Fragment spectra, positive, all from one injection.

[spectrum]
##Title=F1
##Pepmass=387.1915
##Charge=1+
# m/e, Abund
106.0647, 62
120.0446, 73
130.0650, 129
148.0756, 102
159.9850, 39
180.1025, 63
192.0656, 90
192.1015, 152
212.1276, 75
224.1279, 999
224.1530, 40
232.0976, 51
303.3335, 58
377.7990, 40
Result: C21H27N2O5+; most likely C21H26N2O5 as [M+H]+. No structure assigned. Estimated probability 0.92. tR 150 s.
Possible structures for C21H26N2O5 [M+H]+ (probability): 0.18 COC(=O)C1C(O)CCC2CN3CCC4(O)C(=O)c5ccccc5N4C3CC21 | 0.05 COC(=O)C1=COC(C)C2CN(CCC3(O)C(=O)Nc4ccccc43)CCC12 (in silico) | 0.77 other
Assigned peaks: 232.0976 C13H14NO3+ | 224.1279 C12H18NO3+ | 212.1276 C11H18NO3+ | 192.1015 C11H14NO2+ | 192.0656 C10H10NO3+ | 180.1025 C10H14NO2+ | 148.0756 C9H10NO+ | 130.0650 C9H8N+ | 120.0446 C7H6NO+ | 106.0647 C7H8N+

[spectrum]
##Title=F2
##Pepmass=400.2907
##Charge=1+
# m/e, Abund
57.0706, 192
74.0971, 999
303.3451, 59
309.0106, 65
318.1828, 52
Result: Not annotated. tR 153 s.

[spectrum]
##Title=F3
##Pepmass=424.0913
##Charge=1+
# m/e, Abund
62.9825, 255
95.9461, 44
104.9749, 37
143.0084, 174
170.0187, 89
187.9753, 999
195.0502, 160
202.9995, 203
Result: Unknown. tR 178 s.

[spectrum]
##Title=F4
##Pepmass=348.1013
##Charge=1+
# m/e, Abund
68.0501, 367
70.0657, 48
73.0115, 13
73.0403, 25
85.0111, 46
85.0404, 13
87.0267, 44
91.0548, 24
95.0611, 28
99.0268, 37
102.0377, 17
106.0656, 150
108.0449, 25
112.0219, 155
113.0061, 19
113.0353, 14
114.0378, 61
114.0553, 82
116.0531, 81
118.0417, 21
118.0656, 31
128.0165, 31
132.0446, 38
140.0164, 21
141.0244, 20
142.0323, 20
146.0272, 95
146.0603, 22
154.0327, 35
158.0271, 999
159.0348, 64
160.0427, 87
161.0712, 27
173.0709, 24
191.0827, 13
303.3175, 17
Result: C16H18N3O4S+; most likely C16H17N3O4S as [M+H]+. No structure assigned. Estimated probability 0.95. tR 212 s.
Assigned peaks: 160.0427 C6H10NO2S+ | 158.0271 C6H8NO2S+ | 146.0272 C5H8NO2S+ | 116.0531 C5H10NS+ | 114.0553 C5H8NO2+ | 114.0378 C5H8NS+ | 112.0219 C5H6NS+ | 106.0656 C7H8N+ | 87.0267 C4H7S+ | 85.0111 C4H5S+ | 70.0657 C4H8N+ | 68.0501 C4H6N+

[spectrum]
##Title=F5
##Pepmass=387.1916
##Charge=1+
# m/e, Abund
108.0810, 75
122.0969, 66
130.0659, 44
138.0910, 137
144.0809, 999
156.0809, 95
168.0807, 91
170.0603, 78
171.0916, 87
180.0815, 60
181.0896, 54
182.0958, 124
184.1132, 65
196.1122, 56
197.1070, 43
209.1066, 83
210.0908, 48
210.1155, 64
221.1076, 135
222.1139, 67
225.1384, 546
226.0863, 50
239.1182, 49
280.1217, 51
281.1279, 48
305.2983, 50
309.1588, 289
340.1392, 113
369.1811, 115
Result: C21H27N2O5+; most likely C21H26N2O5 as [M+H]+. No structure assigned. Estimated probability 0.98. tR 215 s.
Possible structures for C21H26N2O5 [M+H]+ (probability): 0.12 COC(=O)C1(O)C(O)C23CCC14Nc1ccccc1C41CCN(CCC2O)C31 (in silico) | 0.03 CCC12C3OC3CN3CCC4(c5ccccc5NC4C(O)(C(=O)OC)C1O)C32 (in silico) | 0.85 other
Assigned peaks: 369.1811 C21H25N2O4+ loss of H2O | 239.1182 C15H15N2O+ | 226.0863 C14H12NO2+ | 225.1384 C15H17N2+ | 221.1076 C15H13N2+ | 210.0908 C14H12NO+ | 197.1070 C13H13N2+ | 196.1122 C14H14N+ | 184.1132 C13H14N+ | 182.0958 C13H12N+ | 180.0815 C13H10N+ | 171.0916 C11H11N2+ | 170.0603 C11H8NO+ | 168.0807 C12H10N+ | 156.0809 C11H10N+ | 144.0809 C10H10N+ | 138.0910 C8H12NO+ | 130.0659 C9H8N+ | 122.0969 C8H12N+ | 108.0810 C7H10N+

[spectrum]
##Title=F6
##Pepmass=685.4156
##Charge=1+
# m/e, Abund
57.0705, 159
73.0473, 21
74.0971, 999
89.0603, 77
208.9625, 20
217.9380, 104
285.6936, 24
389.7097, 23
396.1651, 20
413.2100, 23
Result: Unknown. tR 216 s.

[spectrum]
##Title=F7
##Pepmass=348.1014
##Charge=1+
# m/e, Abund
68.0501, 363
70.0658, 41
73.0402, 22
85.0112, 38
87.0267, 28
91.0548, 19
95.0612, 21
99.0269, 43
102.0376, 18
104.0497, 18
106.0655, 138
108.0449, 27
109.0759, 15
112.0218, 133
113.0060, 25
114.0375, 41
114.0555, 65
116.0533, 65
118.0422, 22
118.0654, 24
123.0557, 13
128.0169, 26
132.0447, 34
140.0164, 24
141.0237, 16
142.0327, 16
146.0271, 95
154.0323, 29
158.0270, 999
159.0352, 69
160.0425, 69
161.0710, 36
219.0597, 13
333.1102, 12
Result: C16H18N3O4S+; most likely C16H17N3O4S as [M+H]+. No structure assigned. Likely class: Lactams. Estimated probability 0.96. tR 218 s.
Assigned peaks: 160.0425 C6H10NO2S+ | 158.0270 C6H8NO2S+ | 146.0271 C5H8NO2S+ | 116.0533 C5H10NS+ | 114.0555 C5H8NO2+ | 114.0375 C5H8NS+ | 112.0218 C5H6NS+ | 106.0655 C7H8N+ | 99.0269 C5H7S+ | 70.0658 C4H8N+ | 68.0501 C4H6N+

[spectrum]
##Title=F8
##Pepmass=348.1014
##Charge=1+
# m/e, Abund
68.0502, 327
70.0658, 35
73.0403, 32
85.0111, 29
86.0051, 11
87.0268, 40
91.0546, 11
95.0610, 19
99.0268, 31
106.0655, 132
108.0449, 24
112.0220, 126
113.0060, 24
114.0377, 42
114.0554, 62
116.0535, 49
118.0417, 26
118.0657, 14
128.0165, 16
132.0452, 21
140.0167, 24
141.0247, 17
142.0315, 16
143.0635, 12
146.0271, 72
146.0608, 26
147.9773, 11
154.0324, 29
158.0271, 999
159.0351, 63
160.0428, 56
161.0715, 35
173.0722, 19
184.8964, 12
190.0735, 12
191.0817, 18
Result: C16H18N3O4S+; most likely C16H17N3O4S as [M+H]+. No structure assigned. Likely class: Lactams. Estimated probability 0.96. tR 223 s.
Assigned peaks: 160.0428 C6H10NO2S+ | 158.0271 C6H8NO2S+ | 146.0271 C5H8NO2S+ | 116.0535 C5H10NS+ | 114.0554 C5H8NO2+ | 114.0377 C5H8NS+ | 112.0220 C5H6NS+ | 106.0655 C7H8N+ | 68.0502 C4H6N+

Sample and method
Acquired on: Q Exactive HF
Preparation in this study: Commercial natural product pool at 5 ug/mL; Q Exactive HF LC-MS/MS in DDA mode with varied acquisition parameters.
Dose: 5 ug/mL
Material: commercial natural products pool
Method: DDA, NCE 50
Project: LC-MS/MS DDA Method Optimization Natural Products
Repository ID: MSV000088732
